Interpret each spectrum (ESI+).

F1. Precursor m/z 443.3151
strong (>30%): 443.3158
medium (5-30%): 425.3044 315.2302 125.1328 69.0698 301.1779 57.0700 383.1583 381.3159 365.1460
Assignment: The ion is C28H43O4+. It comes off at 12.2 min.
Fragment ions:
  57.0700 = C4H9+
  69.0698 = C5H9+
  125.1328 = C9H17+
  301.1779 = C19H25O3+
  315.2302 = C21H31O2+
  381.3159 = C27H41O+
  425.3044 = C28H41O3+
  443.3158 = precursor

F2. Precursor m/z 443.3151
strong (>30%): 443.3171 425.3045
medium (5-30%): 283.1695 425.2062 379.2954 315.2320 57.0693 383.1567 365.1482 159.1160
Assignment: The ion is C28H43O4+. It comes off at 12.2 min.
Fragment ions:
  57.0693 = C4H9+
  159.1160 = C12H15+
  283.1695 = C19H23O2+
  315.2320 = C21H31O2+
  425.3045 = C28H41O3+
  443.3171 = precursor

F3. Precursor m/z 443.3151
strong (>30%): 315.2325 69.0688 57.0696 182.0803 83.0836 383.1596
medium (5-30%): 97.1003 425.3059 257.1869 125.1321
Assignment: The ion is C28H43O4+. It comes off at 12.2 min.
Fragment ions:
  57.0696 = C4H9+
  69.0688 = C5H9+
  97.1003 = C7H13+
  125.1321 = C9H17+
  315.2325 = C21H31O2+
  425.3059 = C28H41O3+

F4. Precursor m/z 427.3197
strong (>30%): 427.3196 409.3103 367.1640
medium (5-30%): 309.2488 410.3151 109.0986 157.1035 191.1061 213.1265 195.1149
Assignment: The ion is C28H43O3+. It comes off at 12.2 min.
Fragment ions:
  191.1061 = C12H15O2+
  213.1265 = C15H17O+
  409.3103 = C28H41O2+
  427.3196 = precursor
Structure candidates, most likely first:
  20% 3beta,5alpha,9alpha-trihydroxyergosta-7,22-dien-6-one, CC(C)C(C)C=CC(C)C1CCC2C3=CC(=O)C4(O)CC(O)CCC4(C)C3(O)CCC21C as [M+H-H2O]+
  4% CC(C)C(C)C=CC(C)C1CC(O)C2=C3C(=O)C=C4CC(O)CCC4(C)C3CCC21C as [M+H]+
  3% 3beta,14beta-dihydroxyergosta-5,8,22-trien-7-one, CC(C)C(C)C=CC(C)C1CCC2(O)C3=C(CCC12C)C1(C)CCC(O)CC1=CC3=O as [M+H]+
  73% something else

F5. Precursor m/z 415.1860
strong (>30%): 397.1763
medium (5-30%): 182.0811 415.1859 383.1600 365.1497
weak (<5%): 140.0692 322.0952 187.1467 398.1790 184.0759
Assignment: Likely formula C22H26N2O6 ([M+H]+, ion C22H27N2O6+). It comes off at 12.2 min.
Fragment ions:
  182.0811 = C9H12NO3+
  365.1497 = C21H21N2O4+
  383.1600 = C21H23N2O5+
  397.1763 = C22H25N2O5+
  415.1859 = precursor

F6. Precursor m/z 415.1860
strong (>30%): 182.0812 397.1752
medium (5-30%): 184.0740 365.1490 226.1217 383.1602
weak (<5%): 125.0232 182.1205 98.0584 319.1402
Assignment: Likely formula C22H26N2O6 ([M+H]+, ion C22H27N2O6+). It comes off at 12.2 min.
Fragment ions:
  125.0232 = C6H5O3+
  182.0812 = C9H12NO3+
  226.1217 = C15H16NO+
  365.1490 = C21H21N2O4+
  383.1602 = C21H23N2O5+
  397.1752 = C22H25N2O5+

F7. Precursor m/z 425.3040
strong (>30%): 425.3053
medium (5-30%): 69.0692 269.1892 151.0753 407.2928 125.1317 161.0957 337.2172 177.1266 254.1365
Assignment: The ion is C28H41O3+. It comes off at 12.3 min.
Fragment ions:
  69.0692 = C5H9+
  125.1317 = C9H17+
  151.0753 = C9H11O2+
  161.0957 = C11H13O+
  177.1266 = C12H17O+
  269.1892 = C19H25O+
  407.2928 = C28H39O2+
  425.3053 = precursor

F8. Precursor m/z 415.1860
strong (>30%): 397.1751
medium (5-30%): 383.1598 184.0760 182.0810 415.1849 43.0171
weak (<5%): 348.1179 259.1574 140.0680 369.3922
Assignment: Likely formula C22H26N2O6 ([M+H]+, ion C22H27N2O6+). It comes off at 12.3 min.
Fragment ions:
  43.0171 = C2H3O+
  182.0810 = C9H12NO3+
  184.0760 = C12H10NO+
  383.1598 = C21H23N2O5+
  397.1751 = C22H25N2O5+
  415.1849 = precursor

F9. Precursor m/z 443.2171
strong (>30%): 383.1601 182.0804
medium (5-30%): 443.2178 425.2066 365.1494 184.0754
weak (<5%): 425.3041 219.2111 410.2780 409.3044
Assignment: The ion is C24H31N2O6+. It comes off at 12.4 min.
Fragment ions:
  182.0804 = C9H12NO3+
  184.0754 = C12H10NO+
  365.1494 = C21H21N2O4+
  383.1601 = C21H23N2O5+
  425.2066 = C24H29N2O5+
  443.2178 = precursor

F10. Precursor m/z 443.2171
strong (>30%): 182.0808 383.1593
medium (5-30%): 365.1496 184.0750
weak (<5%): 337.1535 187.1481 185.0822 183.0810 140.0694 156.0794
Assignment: The ion is C24H31N2O6+. It comes off at 12.4 min.
Fragment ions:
  182.0808 = C9H12NO3+
  184.0750 = C12H10NO+
  337.1535 = C20H21N2O3+
  365.1496 = C21H21N2O4+
  383.1593 = C21H23N2O5+

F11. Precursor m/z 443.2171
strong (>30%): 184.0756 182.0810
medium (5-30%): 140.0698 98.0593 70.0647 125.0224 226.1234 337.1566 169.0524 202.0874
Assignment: Not annotated. It comes off at 12.4 min.

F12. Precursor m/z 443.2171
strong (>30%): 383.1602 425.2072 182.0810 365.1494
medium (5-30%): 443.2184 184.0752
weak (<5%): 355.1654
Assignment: The ion is C24H31N2O6+. It comes off at 12.4 min.
Fragment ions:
  182.0810 = C9H12NO3+
  184.0752 = C12H10NO+
  355.1654 = C20H23N2O4+
  365.1494 = C21H21N2O4+
  383.1602 = C21H23N2O5+
  425.2072 = C24H29N2O5+
  443.2184 = precursor

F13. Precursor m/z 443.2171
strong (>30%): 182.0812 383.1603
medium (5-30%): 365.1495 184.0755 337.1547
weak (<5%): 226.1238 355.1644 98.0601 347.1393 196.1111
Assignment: The ion is C24H31N2O6+. It comes off at 12.4 min.
Fragment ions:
  182.0812 = C9H12NO3+
  184.0755 = C12H10NO+
  337.1547 = C20H21N2O3+
  365.1495 = C21H21N2O4+
  383.1603 = C21H23N2O5+

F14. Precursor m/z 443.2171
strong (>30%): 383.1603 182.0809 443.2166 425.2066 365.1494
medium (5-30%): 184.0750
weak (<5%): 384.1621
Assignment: The ion is C24H31N2O6+. It comes off at 12.5 min.
Fragment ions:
  182.0809 = C9H12NO3+
  184.0750 = C12H10NO+
  365.1494 = C21H21N2O4+
  383.1603 = C21H23N2O5+
  425.2066 = C24H29N2O5+
  443.2166 = precursor

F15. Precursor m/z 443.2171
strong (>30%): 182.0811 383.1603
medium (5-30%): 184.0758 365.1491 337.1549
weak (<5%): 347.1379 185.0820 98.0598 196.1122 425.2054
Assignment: The ion is C24H31N2O6+. It comes off at 12.5 min.
Fragment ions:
  182.0811 = C9H12NO3+
  184.0758 = C12H10NO+
  337.1549 = C20H21N2O3+
  347.1379 = C21H19N2O3+
  365.1491 = C21H21N2O4+
  383.1603 = C21H23N2O5+

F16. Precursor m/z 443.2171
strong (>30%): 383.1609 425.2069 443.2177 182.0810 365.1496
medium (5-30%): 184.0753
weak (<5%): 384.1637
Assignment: The ion is C24H31N2O6+. It comes off at 12.5 min.
Fragment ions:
  182.0810 = C9H12NO3+
  184.0753 = C12H10NO+
  365.1496 = C21H21N2O4+
  383.1609 = C21H23N2O5+
  425.2069 = C24H29N2O5+
  443.2177 = precursor

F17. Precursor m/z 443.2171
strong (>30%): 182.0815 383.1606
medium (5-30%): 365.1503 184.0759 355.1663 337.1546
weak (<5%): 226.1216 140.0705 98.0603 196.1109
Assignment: The ion is C24H31N2O6+. It comes off at 12.5 min.
Fragment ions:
  182.0815 = C9H12NO3+
  184.0759 = C12H10NO+
  337.1546 = C20H21N2O3+
  365.1503 = C21H21N2O4+
  383.1606 = C21H23N2O5+

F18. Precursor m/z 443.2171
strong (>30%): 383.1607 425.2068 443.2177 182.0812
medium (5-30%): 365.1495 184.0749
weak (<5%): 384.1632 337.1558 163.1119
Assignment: The ion is C24H31N2O6+. It comes off at 12.5 min.
Fragment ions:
  182.0812 = C9H12NO3+
  184.0749 = C12H10NO+
  365.1495 = C21H21N2O4+
  383.1607 = C21H23N2O5+
  425.2068 = C24H29N2O5+
  443.2177 = precursor

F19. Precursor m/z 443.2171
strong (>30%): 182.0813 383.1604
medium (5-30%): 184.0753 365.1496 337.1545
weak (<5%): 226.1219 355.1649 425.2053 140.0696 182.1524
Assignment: The ion is C24H31N2O6+. It comes off at 12.5 min.
Fragment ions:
  182.0813 = C9H12NO3+
  184.0753 = C12H10NO+
  337.1545 = C20H21N2O3+
  365.1496 = C21H21N2O4+
  383.1604 = C21H23N2O5+

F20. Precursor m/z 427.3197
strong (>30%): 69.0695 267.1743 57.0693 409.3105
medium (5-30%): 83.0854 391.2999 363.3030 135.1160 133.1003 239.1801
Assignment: The ion is C28H43O3+. It comes off at 12.5 min.
Fragment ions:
  57.0693 = C4H9+
  69.0695 = C5H9+
  83.0854 = C6H11+
  133.1003 = C10H13+
  135.1160 = C10H15+
  267.1743 = C19H23O+
  363.3030 = C27H39+
  391.2999 = C28H39O+
  409.3105 = C28H41O2+

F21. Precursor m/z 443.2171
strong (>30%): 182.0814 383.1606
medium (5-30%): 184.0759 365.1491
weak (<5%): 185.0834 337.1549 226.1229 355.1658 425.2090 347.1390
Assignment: The ion is C24H31N2O6+. It comes off at 12.5 min.
Fragment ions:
  182.0814 = C9H12NO3+
  184.0759 = C12H10NO+
  365.1491 = C21H21N2O4+
  383.1606 = C21H23N2O5+

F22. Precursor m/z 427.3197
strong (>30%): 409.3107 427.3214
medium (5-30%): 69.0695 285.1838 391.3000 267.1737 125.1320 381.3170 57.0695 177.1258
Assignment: The ion is C28H43O3+. It comes off at 12.6 min.
Fragment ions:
  57.0695 = C4H9+
  69.0695 = C5H9+
  125.1320 = C9H17+
  267.1737 = C19H23O+
  285.1838 = C19H25O2+
  391.3000 = C28H39O+
  409.3107 = C28H41O2+
  427.3214 = precursor

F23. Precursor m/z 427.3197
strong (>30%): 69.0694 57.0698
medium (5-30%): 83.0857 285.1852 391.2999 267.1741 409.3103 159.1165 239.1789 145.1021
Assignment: The ion is C28H43O3+. It comes off at 12.6 min.
Fragment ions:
  57.0698 = C4H9+
  69.0694 = C5H9+
  83.0857 = C6H11+
  159.1165 = C12H15+
  239.1789 = C18H23+
  267.1741 = C19H23O+
  285.1852 = C19H25O2+
  391.2999 = C28H39O+
  409.3103 = C28H41O2+

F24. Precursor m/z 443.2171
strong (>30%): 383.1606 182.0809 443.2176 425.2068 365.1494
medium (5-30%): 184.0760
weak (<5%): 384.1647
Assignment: The ion is C24H31N2O6+. It comes off at 12.6 min.
Fragment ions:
  182.0809 = C9H12NO3+
  184.0760 = C12H10NO+
  365.1494 = C21H21N2O4+
  383.1606 = C21H23N2O5+
  425.2068 = C24H29N2O5+
  443.2176 = precursor

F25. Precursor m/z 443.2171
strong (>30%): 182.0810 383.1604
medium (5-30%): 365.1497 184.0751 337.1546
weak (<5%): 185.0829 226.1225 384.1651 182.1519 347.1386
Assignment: The ion is C24H31N2O6+. It comes off at 12.6 min.
Fragment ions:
  182.0810 = C9H12NO3+
  184.0751 = C12H10NO+
  337.1546 = C20H21N2O3+
  365.1497 = C21H21N2O4+
  383.1604 = C21H23N2O5+

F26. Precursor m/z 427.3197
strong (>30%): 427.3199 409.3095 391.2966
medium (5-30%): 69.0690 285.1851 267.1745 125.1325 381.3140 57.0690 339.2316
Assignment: The ion is C28H43O3+. It comes off at 12.6 min.
Fragment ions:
  57.0690 = C4H9+
  69.0690 = C5H9+
  125.1325 = C9H17+
  267.1745 = C19H23O+
  285.1851 = C19H25O2+
  339.2316 = C23H31O2+
  381.3140 = C27H41O+
  391.2966 = C28H39O+
  409.3095 = C28H41O2+
  427.3199 = precursor

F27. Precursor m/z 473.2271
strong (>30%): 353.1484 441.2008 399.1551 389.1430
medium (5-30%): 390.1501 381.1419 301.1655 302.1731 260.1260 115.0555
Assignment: The ion is C25H33N2O7+. It comes off at 12.6 min.
Fragment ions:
  301.1655 = C18H23NO3+•
  302.1731 = C18H24NO3+
  353.1484 = C20H21N2O4+
  399.1551 = C21H23N2O6+
  441.2008 = C24H29N2O6+

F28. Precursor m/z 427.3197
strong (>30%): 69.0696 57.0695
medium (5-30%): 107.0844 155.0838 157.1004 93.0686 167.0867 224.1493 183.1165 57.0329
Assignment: The ion is C28H43O3+. It comes off at 12.6 min.
Fragment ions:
  57.0329 = C3H5O+
  57.0695 = C4H9+
  69.0696 = C5H9+
  107.0844 = C8H11+
  157.1004 = C12H13+
  183.1165 = C14H15+

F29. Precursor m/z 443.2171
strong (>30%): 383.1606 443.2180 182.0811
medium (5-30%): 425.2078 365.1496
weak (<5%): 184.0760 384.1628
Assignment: The ion is C24H31N2O6+. It comes off at 12.6 min.
Fragment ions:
  182.0811 = C9H12NO3+
  184.0760 = C12H10NO+
  365.1496 = C21H21N2O4+
  383.1606 = C21H23N2O5+
  425.2078 = C24H29N2O5+
  443.2180 = precursor

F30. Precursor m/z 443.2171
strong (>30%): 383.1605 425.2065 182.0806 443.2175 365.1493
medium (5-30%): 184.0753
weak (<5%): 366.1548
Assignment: The ion is C24H31N2O6+. It comes off at 12.6 min.
Fragment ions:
  182.0806 = C9H12NO3+
  184.0753 = C12H10NO+
  365.1493 = C21H21N2O4+
  383.1605 = C21H23N2O5+
  425.2065 = C24H29N2O5+
  443.2175 = precursor

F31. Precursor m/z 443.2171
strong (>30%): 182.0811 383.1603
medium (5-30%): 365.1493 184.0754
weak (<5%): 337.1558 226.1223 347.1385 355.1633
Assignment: The ion is C24H31N2O6+. It comes off at 12.6 min.
Fragment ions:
  182.0811 = C9H12NO3+
  184.0754 = C12H10NO+
  365.1493 = C21H21N2O4+
  383.1603 = C21H23N2O5+

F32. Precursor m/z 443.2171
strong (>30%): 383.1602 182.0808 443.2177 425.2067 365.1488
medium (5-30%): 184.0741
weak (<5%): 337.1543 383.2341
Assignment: The ion is C24H31N2O6+. It comes off at 12.7 min.
Fragment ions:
  182.0808 = C9H12NO3+
  337.1543 = C20H21N2O3+
  365.1488 = C21H21N2O4+
  383.1602 = C21H23N2O5+
  425.2067 = C24H29N2O5+
  443.2177 = precursor

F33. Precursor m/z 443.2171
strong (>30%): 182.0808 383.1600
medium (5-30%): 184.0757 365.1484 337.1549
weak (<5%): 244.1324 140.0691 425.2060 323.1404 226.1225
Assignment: The ion is C24H31N2O6+. It comes off at 12.7 min.
Fragment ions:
  182.0808 = C9H12NO3+
  184.0757 = C12H10NO+
  337.1549 = C20H21N2O3+
  365.1484 = C21H21N2O4+
  383.1600 = C21H23N2O5+

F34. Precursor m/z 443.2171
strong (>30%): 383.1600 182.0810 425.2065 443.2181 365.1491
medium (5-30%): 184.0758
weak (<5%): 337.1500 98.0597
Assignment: The ion is C24H31N2O6+. It comes off at 12.7 min.
Fragment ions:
  182.0810 = C9H12NO3+
  184.0758 = C12H10NO+
  365.1491 = C21H21N2O4+
  383.1600 = C21H23N2O5+
  425.2065 = C24H29N2O5+
  443.2181 = precursor

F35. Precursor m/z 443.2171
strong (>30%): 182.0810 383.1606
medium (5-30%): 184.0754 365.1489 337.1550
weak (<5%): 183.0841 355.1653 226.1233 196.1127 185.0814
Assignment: The ion is C24H31N2O6+. It comes off at 12.7 min.
Fragment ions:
  182.0810 = C9H12NO3+
  184.0754 = C12H10NO+
  337.1550 = C20H21N2O3+
  365.1489 = C21H21N2O4+
  383.1606 = C21H23N2O5+

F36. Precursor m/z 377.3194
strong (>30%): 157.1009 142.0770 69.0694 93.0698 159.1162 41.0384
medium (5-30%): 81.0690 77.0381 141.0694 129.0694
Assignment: The ion is C28H41+. It comes off at 12.7 min.
Fragment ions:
  41.0384 = C3H5+
  69.0694 = C5H9+
  77.0381 = C6H5+
  81.0690 = C6H9+
  93.0698 = C7H9+
  129.0694 = C10H9+
  141.0694 = C11H9+
  142.0770 = C11H10+•
  157.1009 = C12H13+
  159.1162 = C12H15+

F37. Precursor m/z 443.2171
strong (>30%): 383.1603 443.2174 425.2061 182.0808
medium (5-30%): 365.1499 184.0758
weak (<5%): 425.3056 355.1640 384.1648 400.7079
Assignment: The ion is C24H31N2O6+. It comes off at 12.7 min.
Fragment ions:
  182.0808 = C9H12NO3+
  184.0758 = C12H10NO+
  365.1499 = C21H21N2O4+
  383.1603 = C21H23N2O5+
  425.2061 = C24H29N2O5+
  443.2174 = precursor

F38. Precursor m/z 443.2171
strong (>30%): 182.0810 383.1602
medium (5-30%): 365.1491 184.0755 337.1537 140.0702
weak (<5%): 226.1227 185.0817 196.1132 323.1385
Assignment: The ion is C24H31N2O6+. It comes off at 12.7 min.
Fragment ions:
  140.0702 = C7H10NO2+
  182.0810 = C9H12NO3+
  184.0755 = C12H10NO+
  226.1227 = C15H16NO+
  337.1537 = C20H21N2O3+
  365.1491 = C21H21N2O4+
  383.1602 = C21H23N2O5+

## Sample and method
Sample origin: Aspergillus section Flavi
Mass spectrometer: Agilent Quadrupole Time-of-Flight LC/MS
Material: agar culture plugs
Extract: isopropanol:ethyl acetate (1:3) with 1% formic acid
Time: 7 days
Medium: Czapek yeast agar (CYA)
Project: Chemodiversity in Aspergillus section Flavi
